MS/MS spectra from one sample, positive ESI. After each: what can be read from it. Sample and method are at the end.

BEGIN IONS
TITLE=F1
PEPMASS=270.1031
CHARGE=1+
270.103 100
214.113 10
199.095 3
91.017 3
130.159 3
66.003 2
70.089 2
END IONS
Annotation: Unknown. RT 10.5 min.

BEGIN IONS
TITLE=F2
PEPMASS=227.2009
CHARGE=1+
95.086 100 C7H11+
109.101 95 C8H13+
191.180 86 C14H23+
151.148 84 C11H19+
121.101 71 C9H13+
69.070 62 C5H9+
149.133 62 C11H17+
135.117 56
83.086 51 C6H11+
123.117 48 C9H15+
107.086 40 C8H11+
81.070 24 C6H9+
85.065 21 C5H9O+
55.055 15 C4H7+
186.185 14
123.081 14 C8H11O+
99.081 14 C6H11O+
97.102 13 C7H13+
93.070 13 C7H9+
227.201 12 precursor
139.112 12 C9H15O+
127.112 11 C8H15O+
END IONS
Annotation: C14H27O2+; most likely C14H26O2 as [M+H]+. No structure assigned. Estimated probability 0.96. RT 11.2 min.

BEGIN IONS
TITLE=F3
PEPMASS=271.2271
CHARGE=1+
271.227 100 precursor
95.086 93 C7H11+
97.101 72 C7H13+
109.101 68 C8H13+
69.070 59 C5H9+
83.086 58 C6H11+
81.070 55 C6H9+
217.195 43 C16H25+
111.117 35 C8H15+
71.049 35 C4H7O+
123.117 35 C9H15+
67.055 33 C5H7+
57.070 33 C4H9+
135.116 33 C10H15+
121.101 28 C9H13+
235.205 28
85.065 27 C5H9O+
137.133 25 C10H17+
57.034 24 C3H5O+
147.117 21 C11H15+
133.101 21 C10H13+
207.211 20
END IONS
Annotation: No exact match. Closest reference: FA 18:2;O ([M+H]+ 297.2424), shifted by -26.0157 (-C2H2). Ion C16H31O3+, neutral C16H30O3. Reads as C2H2 fewer. The scaffold is a hypothesis. RT 11.8 min.

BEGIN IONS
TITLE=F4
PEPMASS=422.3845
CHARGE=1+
195.123 100 C8H19O5+
89.060 42
133.086 21
107.070 6 C4H11O3+
177.112 5
386.005 4
END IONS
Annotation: C23H52NO5+; most likely C23H48O5 as [M+NH4]+. No structure assigned. Estimated probability 0.93. RT 12.4 min.
Possible structures for C23H48O5 [M+NH4]+ (probability): 2-[2-[2-(2-pentadecoxyethoxy)ethoxy]ethoxy]ethanol, CCCCCCCCCCCCCCCOCCOCCOCCOCCO 0.48; other 0.52

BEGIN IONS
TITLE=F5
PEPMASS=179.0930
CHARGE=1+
137.082 100 C6H9N4+
95.061 20 C5H7N2+
179.093 19 precursor
120.056 5 C6H6N3+
END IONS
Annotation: Ion formula C8H11N4O+; adduct and structure open. Estimated probability 1.00. RT 12.5 min.

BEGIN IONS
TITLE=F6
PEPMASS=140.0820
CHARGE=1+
98.071 100 C4H8N3+
140.082 75 precursor
122.071 68 C6H8N3+
99.055 25 C4H7N2O+
58.029 14 C2H4NO+
72.069 7
57.045 5 C2H5N2+
END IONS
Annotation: Ion formula C6H10N3O+; adduct and structure open. Likely class: Organonitrogen compounds. Estimated probability 1.00. RT 12.5 min.

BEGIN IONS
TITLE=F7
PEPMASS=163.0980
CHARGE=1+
54.034 100 C3H4N+
163.098 43 precursor
81.045 42 C4H5N2+
140.082 29
122.071 29 C6H8N3+
98.071 15 C4H8N3+
123.079 7
82.053 6
END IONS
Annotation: Ion formula C8H11N4+; adduct and structure open. Estimated probability 1.00. RT 12.7 min.

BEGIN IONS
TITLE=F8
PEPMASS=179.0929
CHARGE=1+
137.082 100 C6H9N4+
95.060 22 C5H7N2+
179.093 19 precursor
120.056 5 C6H6N3+
END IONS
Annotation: Ion formula C8H11N4O+; adduct and structure open. Estimated probability 1.00. RT 12.8 min.

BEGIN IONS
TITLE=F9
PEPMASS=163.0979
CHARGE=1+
54.034 100 C3H4N+
81.045 42 C4H5N2+
163.098 39 precursor
122.071 28 C6H8N3+
140.082 27
98.072 10 C4H8N3+
123.079 9
82.053 7
END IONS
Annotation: Ion formula C8H11N4+; adduct and structure open. Estimated probability 1.00. RT 13.1 min.

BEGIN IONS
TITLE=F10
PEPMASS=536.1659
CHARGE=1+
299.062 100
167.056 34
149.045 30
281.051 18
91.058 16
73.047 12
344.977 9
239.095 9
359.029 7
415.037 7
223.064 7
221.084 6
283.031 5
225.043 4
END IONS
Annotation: No confident match or formula. RT 14.2 min.

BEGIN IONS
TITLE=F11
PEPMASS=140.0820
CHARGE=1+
98.071 100 C4H8N3+
122.071 76 C6H8N3+
140.082 73 precursor
99.055 27 C4H7N2O+
58.029 17 C2H4NO+
72.069 9
57.045 5 C2H5N2+
END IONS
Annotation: C6H10N3O+; most likely C6H9N3O as [M+H]+. No structure assigned. Likely class: Organonitrogen compounds. Estimated probability 0.99. RT 14.3 min.
Possible structures for C6H9N3O [M+H]+ (probability): N-(1-methylpyrazol-4-yl)acetamide, CC(=O)Nc1cnn(C)c1 0.07; N-(2-methyl-1H-imidazol-5-yl)acetamide, CC(=O)Nc1cnc(C)[nH]1 0.06; other 0.87

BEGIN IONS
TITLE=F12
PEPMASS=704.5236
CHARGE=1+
95.086 100 C7H11+
563.504 91 C36H67O4+
81.070 80 C6H9+
57.070 64 C4H9+
83.086 56 C6H11+
69.070 52 C5H9+
109.101 51 C8H13+
71.086 49 C5H11+
67.055 42 C5H7+
97.101 36 C7H13+
85.101 32 C6H13+
55.055 28 C4H7+
121.101 25 C9H13+
135.117 24 C10H15+
294.279 20 C19H36NO+
123.117 17 C9H15+
93.070 16 C7H9+
79.054 12 C6H7+
149.133 10 C11H17+
107.086 10 C8H11+
313.274 9 C19H37O3+
111.117 8 C8H15+
END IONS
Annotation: phosphatidylethanolamine; PE 33:1; C38H74NO8P; [M+H]+. Sum composition; the individual chains are not resolved. RT 14.4 min.

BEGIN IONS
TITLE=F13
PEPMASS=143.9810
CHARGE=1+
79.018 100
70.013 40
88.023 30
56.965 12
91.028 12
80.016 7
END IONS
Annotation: Unassigned. RT 14.5 min.

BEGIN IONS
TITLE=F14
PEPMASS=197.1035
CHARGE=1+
155.093 100 C6H11N4O+
179.093 97 C8H11N4O+
137.082 68 C6H9N4+
113.082 65 C4H9N4+
197.104 44 precursor
155.975 30
132.958 14
96.056 12 C4H6N3+
111.985 12
173.985 10
138.066 8 C6H8N3O+
150.969 8
72.081 8 C4H10N+
114.067 7 C4H8N3O+
70.066 6 C4H8N+
169.134 6
95.060 5 C5H7N2+
END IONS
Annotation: C8H13N4O2+; most likely C8H12N4O2 as [M+H]+. No structure assigned. Estimated probability 0.98. RT 15.1 min.

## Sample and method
Acquired on: Q Exactive
Study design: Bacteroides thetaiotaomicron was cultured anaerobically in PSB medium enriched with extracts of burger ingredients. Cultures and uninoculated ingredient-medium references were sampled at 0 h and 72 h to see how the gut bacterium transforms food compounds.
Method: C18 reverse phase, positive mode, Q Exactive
Run type: pooled QC
Dataset: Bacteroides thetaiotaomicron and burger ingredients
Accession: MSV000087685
